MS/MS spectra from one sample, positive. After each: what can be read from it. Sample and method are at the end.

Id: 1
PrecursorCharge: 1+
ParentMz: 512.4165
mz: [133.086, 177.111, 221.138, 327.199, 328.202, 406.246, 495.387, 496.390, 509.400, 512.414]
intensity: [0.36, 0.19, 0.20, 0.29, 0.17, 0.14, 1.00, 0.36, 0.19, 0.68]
assignment: ["C6H13O3+", "C8H17O4+", "C10H21O5+", "C14H31O8+", null, null, "C26H55O8+ loss of NH3", null, null, "C26H58NO8+ (precursor)"]
-> C26H58NO8+; most likely C26H54O8 as [M+NH4]+. No structure assigned. Likely class: Organooxygen compounds. It comes off at 6.6 min.
Candidates for C26H54O8 [M+NH4]+, with the chance of each: 0.42 Dodecylheptaglycol, CCCCCCCCCCCCOCCOCCOCCOCCOCCOCCOCCO | 0.58 none of these

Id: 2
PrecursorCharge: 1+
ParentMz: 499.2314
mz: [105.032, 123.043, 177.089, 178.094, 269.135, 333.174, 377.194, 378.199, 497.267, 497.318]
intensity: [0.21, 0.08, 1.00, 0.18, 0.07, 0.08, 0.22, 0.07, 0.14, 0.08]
assignment: ["C7H5O+", "C7H7O2+", "C11H13O2+", null, "C14H21O5+", null, "C21H29O6+", null, null, null]
-> The ion is C28H35O8+. This ion alone may not settle the call. It comes off at 6.8 min.

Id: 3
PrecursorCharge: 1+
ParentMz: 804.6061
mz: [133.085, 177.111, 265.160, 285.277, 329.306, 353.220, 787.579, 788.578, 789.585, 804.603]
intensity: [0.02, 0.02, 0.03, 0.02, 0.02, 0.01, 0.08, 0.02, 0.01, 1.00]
assignment: ["C6H13O3+", "C8H17O4+", "C19H21O+", "C18H37O2+", null, null, "C40H83O14+ loss of NH3", null, null, "C40H86NO14+ (precursor)"]
-> The ion is C40H86NO14+. Likely class: Organooxygen compounds. It comes off at 7.2 min.

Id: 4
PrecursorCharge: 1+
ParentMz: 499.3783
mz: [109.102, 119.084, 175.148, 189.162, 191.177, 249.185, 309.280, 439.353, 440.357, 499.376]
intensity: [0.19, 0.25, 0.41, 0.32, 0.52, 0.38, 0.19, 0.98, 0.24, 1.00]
assignment: ["C8H13+", "C9H11+", "C13H19+", "C14H21+", "C14H23+", "C16H25O2+", "C20H37O2+", "C30H47O2+ loss of C2H4O2", null, "C32H51O4+ (precursor)"]
-> The ion is C32H51O4+. It comes off at 7.5 min.

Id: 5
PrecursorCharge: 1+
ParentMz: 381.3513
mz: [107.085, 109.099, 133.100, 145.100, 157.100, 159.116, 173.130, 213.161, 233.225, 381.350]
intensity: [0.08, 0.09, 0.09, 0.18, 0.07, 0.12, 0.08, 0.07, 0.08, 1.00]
assignment: ["C8H11+", "C8H13+", "C10H13+", "C11H13+", "C12H13+", "C12H15+", "C13H17+", "C16H21+", "C17H29+", "C28H45+ (precursor)"]
-> The ion is C28H45+. Likely class: Steroids and steroid derivatives. It comes off at 8.2 min.

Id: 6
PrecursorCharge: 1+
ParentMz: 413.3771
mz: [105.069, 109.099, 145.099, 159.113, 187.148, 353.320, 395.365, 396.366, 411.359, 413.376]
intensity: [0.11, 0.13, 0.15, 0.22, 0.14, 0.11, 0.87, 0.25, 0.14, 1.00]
assignment: ["C8H9+", "C8H13+", "C11H13+", null, "C14H19+", "C26H41+ loss of C3H8O", "C29H47+ loss of H2O", null, null, "C29H49O+ (precursor)"]
-> The ion is C29H49O+. It comes off at 8.4 min.

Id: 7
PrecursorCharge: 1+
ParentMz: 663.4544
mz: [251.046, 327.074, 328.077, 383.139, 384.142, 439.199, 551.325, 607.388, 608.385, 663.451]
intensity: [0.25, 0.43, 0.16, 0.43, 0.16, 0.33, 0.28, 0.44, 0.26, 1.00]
assignment: [null, "C18H16O4P+", null, "C22H24O4P+", null, "C26H32O4P+", "C34H48O4P+", "C38H56O4P+ loss of C4H8", null, "C42H64O4P+ (precursor)"]
-> The ion is C42H64O4P+. It comes off at 8.9 min.
Candidates for C42H63O4P [M+H]+, with the chance of each: 0.43 Tris(2,4-di-tert-butylphenyl)phosphate, CC(C)(C)c1ccc(OP(=O)(Oc2ccc(C(C)(C)C)cc2C(C)(C)C)Oc2ccc(C(C)(C)C)cc2C(C)(C)C)c(C(C)(C)C)c1 | 0.57 none of these

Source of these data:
Species: Homo sapiens
MS platform: maXis
Material: skin swab
Study: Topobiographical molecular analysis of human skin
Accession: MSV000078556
